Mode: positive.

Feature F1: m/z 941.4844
[337.2554,7.8] C21H37OS+
[355.2633,66.8] C24H35O2+
[356.2684,13.1]
[357.2718,4.1]
[373.2734,100.0] C24H37O3+
[374.2812,25.6] C24H38O3+•
[375.2784,4.8]
[391.2830,76.5] C24H39O4+
[392.2820,14.9]
[395.2564,8.5] C26H35O3+
[453.2312,8.1]
[471.2377,5.5]
Ion formula C48H77O14S2+; adduct and structure open. Retention 4.9 min.
Ranked candidates for C24H38O7S [2M+H]+: CC(CCC(=O)O)C1CCC2C3CCC4CC(OS(=O)(=O)O)CCC4(C)C3CC(=O)C12C (in silico) (18%); none of these (82%)

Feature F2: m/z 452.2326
[135.1165,5.6] C10H15+
[168.0813,14.0] C12H10N+
[194.0732,18.6] C14H10O+•
[195.0905,7.5] C13H11N2+
[196.0756,18.3] C13H10NO+
[205.0707,6.7] C9H9N4O2+
[208.0701,5.2]
[210.0910,6.2] C14H12NO+
[223.0864,100.0] C14H11N2O+
[224.0896,18.8]
[225.0974,5.6] C9H13N4O3+
[251.0914,35.3] C14H11N4O+
[307.1442,13.6] C19H19N2O2+
[308.1429,8.8]
C24H30N5O4+; most likely C24H29N5O4 as [M+H]+. No structure assigned. Class: Carboxylic acids and derivatives. Retention 5.1 min.
Ranked candidates for C24H29N5O4 [M+H]+: CCCCC(=O)N(Cc1ccc(-c2ccccc2-c2nn[nH]n2)c(O)c1)C(C(=O)O)C(C)C (in silico) (9%); Valeryl-4-hydroxyvalsartan, CC(O)CCC(=O)N(Cc1ccc(-c2ccccc2-c2nn[nH]n2)cc1)C(C(=O)O)C(C)C (4%); none of these (87%)

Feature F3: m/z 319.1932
[93.0680,9.1]
[105.0703,10.2] C8H9+
[107.0847,20.1] C8H11+
[119.0850,10.1] C9H11+
[137.0934,11.4]
[149.0979,15.2]
[159.0802,10.4] C11H11O+
[165.0905,100.0] C10H13O2+
[166.0922,8.2]
[180.1018,21.2]
[189.0913,24.2] C12H13O2+
[191.1078,9.3]
[202.0975,12.7] C13H14O2+•
[203.1071,56.9] C13H15O2+
Ion formula C19H27O4+; adduct and structure open. Retention 5.2 min.

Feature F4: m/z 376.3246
[81.0697,45.0] C6H9+
[93.0694,33.1] C7H9+
[95.0851,64.9] C7H11+
[107.0853,69.9] C8H11+
[109.1011,56.2] C8H13+
[121.1010,75.9] C9H13+
[133.1001,19.1] C10H13+
[135.1165,100.0] C10H15+
[147.1172,20.1] C11H15+
[149.1323,63.1] C11H17+
[163.1476,46.6] C12H19+
[195.1374,26.5] C12H19O2+
[249.1853,18.2] C16H25O2+
[359.2946,35.8] C24H39O2+
Ion formula C24H42NO2+; adduct and structure open. Retention 5.3 min.

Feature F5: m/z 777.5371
[309.2601,6.6]
[325.2537,18.9]
[326.2564,6.0]
[353.2464,8.3] C24H33O2+
[355.2612,15.0] C24H35O2+
[371.2583,100.0] C24H35O3+
[372.2621,30.0]
[373.2729,20.7] C24H37O3+
[374.2757,6.3]
[387.2125,4.1]
[389.2691,25.7] C24H37O4+
[390.2719,6.6]
[391.2835,7.7] C24H39O4+
Ion formula C48H73O8+; adduct and structure open. Class: Steroids and steroid derivatives. Retention 5.7 min.

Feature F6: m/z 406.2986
[105.0691,19.9] C8H9+
[107.0857,21.3] C8H11+
[145.1010,40.4] C11H13+
[147.1162,85.8] C11H15+
[161.1299,17.9]
[199.1496,26.9]
[243.1389,19.6]
[307.2397,33.0]
[325.2526,100.0] C23H33O+
[326.2526,30.6]
[335.2357,25.4] C24H31O+
[353.2495,53.1]
[355.2589,17.7]
[371.2591,59.4] C24H35O3+
C24H40NO4+; most likely C24H36O4 as [M+NH4]+. No structure assigned. Class: Steroids and steroid derivatives. Retention 5.8 min.
Ranked candidates for C24H36O4 [M+NH4]+: 3,12-Diketocholanic acid, CC(CCC(=O)O)C1CCC2C3CCC4CC(=O)CCC4(C)C3CC(=O)C12C (45%); 3,7-Diketocholanic acid, CC(CCC(=O)O)C1CCC2C3C(=O)CC4CC(=O)CCC4(C)C3CCC12C (7%); none of these (48%)

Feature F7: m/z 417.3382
[81.0686,4.2]
[107.0847,15.2] C8H11+
[119.0852,100.0] C9H11+
[120.0890,11.9]
[121.1018,5.9] C9H13+
[133.1009,10.2] C10H13+
[135.0806,17.2] C9H11O+
[145.1014,4.8] C11H13+
[147.1143,7.5]
[161.1297,6.3]
[171.1165,6.2] C13H15+
[199.1509,4.2]
[215.1790,5.5] C16H23+
[227.1780,10.3] C17H23+
Ion formula C27H45O3+; adduct and structure open. Retention 5.8 min.
Ranked candidates for C27H44O3 [M+H]+: Secalciferol, C=C1CCC(O)CC1=CC=C1CCCC2(C)C1CCC2C(C)CCC(O)C(C)(C)O (36%); Tigogenin, CC1CCC2(OC1)OC1CC3C4CCC5CC(O)CCC5(C)C4CCC3(C)C1C2C (15%); CC1=C(CCC(C)CO)OC2CC3C4CCC5CC(O)CCC5(C)C4CCC3(C)C12 (15%); CC1COC(C2OC3CC4C5CCC6CC(O)CCC6(C)C5CCC4(C)C3C2C)C1 (5%); none of these (29%)

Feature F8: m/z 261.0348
[73.0098,5.8]
[91.0539,6.0]
[95.0845,7.7]
[131.0839,5.1]
[133.0996,8.1]
[145.0386,64.1] C8H5N2O+
[145.1001,5.8]
[146.0417,7.8]
[162.0013,20.7]
[162.0368,5.2] C9H8NS+
[215.0268,8.2] C11H7N2OS+
[217.0428,94.5] C11H9N2OS+
[218.0462,8.5]
[261.0328,100.0] C12H9N2O3S+ (precursor)
C12H9N2O3S+; most likely C12H8N2O3S as [M+H]+. No structure assigned. Retention 6.0 min.
Ranked candidates for C12H8N2O3S [M+H]+: Cc1nc(-c2ccc(O)c(C#N)c2)sc1C(=O)O (43%); none of these (57%)

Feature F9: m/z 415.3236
[107.0859,26.5] C8H11+
[109.1018,20.1] C8H13+
[131.0851,20.6] C10H11+
[145.1010,32.4] C11H13+
[147.1156,22.6] C11H15+
[159.1164,31.2] C12H15+
[161.1318,23.3] C12H17+
[171.1165,22.8] C13H15+
[199.1461,21.2]
[227.1808,26.2]
[255.2103,30.5] C19H27+
[397.3102,100.0] C27H41O2+
[398.3142,32.8]
[413.2654,33.5]
[M+H-2H2O]+, C27H46O5, OC1CC2C(C(O)CC3CC(O)CCC32C)C2CCC(C(C)CCCC(C)C(=O)O)C12C, trihydroxycholestanoic acid [level 2]. Retention 6.1 min.

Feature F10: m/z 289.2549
[67.0558,18.6]
[81.0690,60.7] C6H9+
[91.0543,37.1] C7H7+
[93.0695,29.4] C7H9+
[95.0855,100.0] C7H11+
[105.0693,46.4] C8H9+
[107.0839,56.1]
[109.1002,27.3] C8H13+
[119.0850,53.3] C9H11+
[121.0996,32.7]
[135.1171,46.4] C10H15+
[137.1329,17.4] C10H17+
[149.1339,17.5]
[201.1630,26.1] C15H21+
Ion formula C20H33O+; adduct and structure open. Retention 6.7 min.

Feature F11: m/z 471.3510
[93.0695,7.8] C7H9+
[107.0857,12.3] C8H11+
[109.1021,10.6]
[121.1005,13.1] C9H13+
[135.1160,14.1] C10H15+
[149.0957,13.7] C10H13O+
[175.1471,24.2] C13H19+
[189.1635,27.5] C14H21+
[217.1573,11.3] C15H21O+
[235.1674,17.1]
[236.1708,7.6]
[263.1626,7.4] C16H23O3+
[317.2103,21.5] C20H29O3+
[471.3456,100.0] C30H47O4+ (precursor)
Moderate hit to enoxolone, CC1(C(=O)O)CCC2(C)CCC3(C)C(=CC(=O)C4C5(C)CCC(O)C(C)(C)C5CCC43C)C2C1; C30H46O4 as [M+H]+. The formula is firmer than the structure. The isomer CC1(C(=O)O)CCC2(C)CCC3(C)C(=C2C1)CC(=O)C1C2(C)CCC(O)C(C)(C)C2CCC13C fits about as well. Compound class: Lipids and lipid-like molecules / Prenol lipids. Retention 6.9 min.

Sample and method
Organism: Homo sapiens
Acquired on: maXis
Preparation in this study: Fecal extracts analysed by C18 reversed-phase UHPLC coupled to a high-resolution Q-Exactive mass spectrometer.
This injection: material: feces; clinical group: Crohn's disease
Project: IBD Severity Part 2 Human Samples
